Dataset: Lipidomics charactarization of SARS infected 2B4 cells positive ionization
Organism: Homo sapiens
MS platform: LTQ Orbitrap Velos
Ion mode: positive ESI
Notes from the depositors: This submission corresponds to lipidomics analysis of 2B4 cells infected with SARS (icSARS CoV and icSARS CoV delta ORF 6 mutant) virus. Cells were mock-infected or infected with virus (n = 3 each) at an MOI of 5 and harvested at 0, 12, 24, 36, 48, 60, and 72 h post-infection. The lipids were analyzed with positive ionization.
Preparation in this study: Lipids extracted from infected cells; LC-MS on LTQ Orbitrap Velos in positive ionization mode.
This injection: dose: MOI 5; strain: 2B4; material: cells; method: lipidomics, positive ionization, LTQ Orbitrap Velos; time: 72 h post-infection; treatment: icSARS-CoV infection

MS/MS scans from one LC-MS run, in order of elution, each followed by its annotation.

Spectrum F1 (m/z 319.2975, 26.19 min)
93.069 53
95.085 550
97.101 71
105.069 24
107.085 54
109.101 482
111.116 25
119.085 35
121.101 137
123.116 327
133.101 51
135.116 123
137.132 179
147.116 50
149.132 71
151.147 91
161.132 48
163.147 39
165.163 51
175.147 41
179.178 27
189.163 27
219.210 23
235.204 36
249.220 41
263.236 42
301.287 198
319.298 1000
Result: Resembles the [M+H-H2O]+ spectrum of FA 18:2 (m/z 263.2369); the precursor differs by +C4H8. That gives C22H39O+. Reads as C4H8 more (longer chain).
Fragment ions: 93.069: C7H9+ | 95.085: C7H11+ | 97.101: C7H13+ | 105.069: C8H9+ | 107.085: C8H11+ | 109.101: C8H13+ | 111.116: C8H15+ | 119.085: C9H11+ | 121.101: C9H13+ (C13H26O lost) | 123.116: C9H15+ (C13H24O lost) | 133.101: C10H13+ (C12H26O lost) | 135.116: C10H15+ (C12H24O lost) | 137.132: C10H17+ (C12H22O lost) | 147.116: C11H15+ (C11H24O lost) | 149.132: C11H17+ (C11H22O lost) | 151.147: C11H19+ (C11H20O lost) | 161.132: C12H17+ (C10H22O lost) | 163.147: C12H19+ (C10H20O lost) | 165.163: C12H21+ (C10H18O lost) | 175.147: C13H19+ (C9H20O lost) | 179.178: C13H23+ (C9H16O lost) | 189.163: C14H21+ (C8H18O lost) | 219.210: C16H27+ (C6H12O lost) | 263.236: C18H31O+ (C4H8 lost) | 301.287: C22H37+ (H2O lost) | 319.298: precursor

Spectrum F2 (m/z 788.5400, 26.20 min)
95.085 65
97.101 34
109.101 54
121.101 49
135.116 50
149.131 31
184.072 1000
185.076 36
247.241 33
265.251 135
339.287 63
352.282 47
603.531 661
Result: Lipid: PS 36:2 (C42H78NO10P, [M+H]+).
Fragment ions: 95.085: C7H11+ | 109.101: C8H13+ | 121.101: C9H13+ | 135.116: C10H15+ | 265.251: C18H33O+ | 339.287: C21H39O3+ | 352.282: C21H38NO3+ | 603.531: C39H71O4+ (C3H8NO6P lost)

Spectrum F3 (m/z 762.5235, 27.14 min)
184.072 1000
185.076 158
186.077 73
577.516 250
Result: C40H77NO10P+; most likely C40H76NO10P as [M+H]+. No structure assigned. Estimated probability 0.99.
Fragment ions: 184.072: C5H15NO4P+ | 577.516: C37H69O4+ (C3H8NO6P lost)

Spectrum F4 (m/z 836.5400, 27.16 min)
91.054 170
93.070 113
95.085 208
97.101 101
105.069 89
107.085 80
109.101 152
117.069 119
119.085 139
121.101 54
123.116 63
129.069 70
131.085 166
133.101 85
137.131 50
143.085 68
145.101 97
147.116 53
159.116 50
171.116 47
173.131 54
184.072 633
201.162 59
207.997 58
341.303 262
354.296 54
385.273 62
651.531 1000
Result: [M+H]+ of PS 40:6, C46H78NO10P (rule-based lipid annotation).
Fragment ions: 91.054: C7H7+ | 93.070: C7H9+ | 95.085: C7H11+ | 97.101: C7H13+ | 105.069: C8H9+ | 107.085: C8H11+ | 109.101: C8H13+ | 117.069: C9H9+ | 119.085: C9H11+ | 121.101: C9H13+ | 123.116: C9H15+ | 129.069: C10H9+ | 131.085: C10H11+ | 133.101: C10H13+ | 143.085: C11H11+ | 145.101: C11H13+ | 147.116: C11H15+ | 159.116: C12H15+ | 171.116: C13H15+ | 173.131: C13H17+ | 201.162: C15H21+ | 341.303: C21H41O3+ | 385.273: C25H37O3+

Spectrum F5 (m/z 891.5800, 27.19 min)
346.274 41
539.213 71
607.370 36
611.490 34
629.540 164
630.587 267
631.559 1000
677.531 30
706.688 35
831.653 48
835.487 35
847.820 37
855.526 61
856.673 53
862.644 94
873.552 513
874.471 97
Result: No confident match or formula.

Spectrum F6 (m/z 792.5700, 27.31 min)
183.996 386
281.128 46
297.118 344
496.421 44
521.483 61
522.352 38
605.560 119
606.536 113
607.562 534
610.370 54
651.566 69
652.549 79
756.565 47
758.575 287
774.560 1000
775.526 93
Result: Level 3: PS 36:0 | C42H82NO10P | [M+H]+. Sum composition; the individual chains are not resolved.
Fragment ions: 281.128: C15H22O3P+ | 297.118: C14H19NO6+• | 605.560: C36H78O4P+ (C6H5NO6 lost) | 607.562: C39H75O4+ (C3H8NO6P lost) | 610.370: C29H57NO10P+ (C13H26 lost) | 651.566: C37H80O6P+ (C5H3NO4 lost) | 652.549: C39H74NO6+ (C3H9O4P lost) | 774.560: C42H81NO9P+ (H2O lost)

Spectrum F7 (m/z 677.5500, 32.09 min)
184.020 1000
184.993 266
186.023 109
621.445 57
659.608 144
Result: Unassigned.

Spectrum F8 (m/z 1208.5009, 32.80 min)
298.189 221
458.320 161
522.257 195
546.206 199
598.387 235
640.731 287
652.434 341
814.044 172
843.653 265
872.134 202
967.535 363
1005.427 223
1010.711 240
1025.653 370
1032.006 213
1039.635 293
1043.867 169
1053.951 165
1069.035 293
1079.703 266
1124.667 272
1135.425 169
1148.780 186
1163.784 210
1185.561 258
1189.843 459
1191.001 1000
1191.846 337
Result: Unknown.
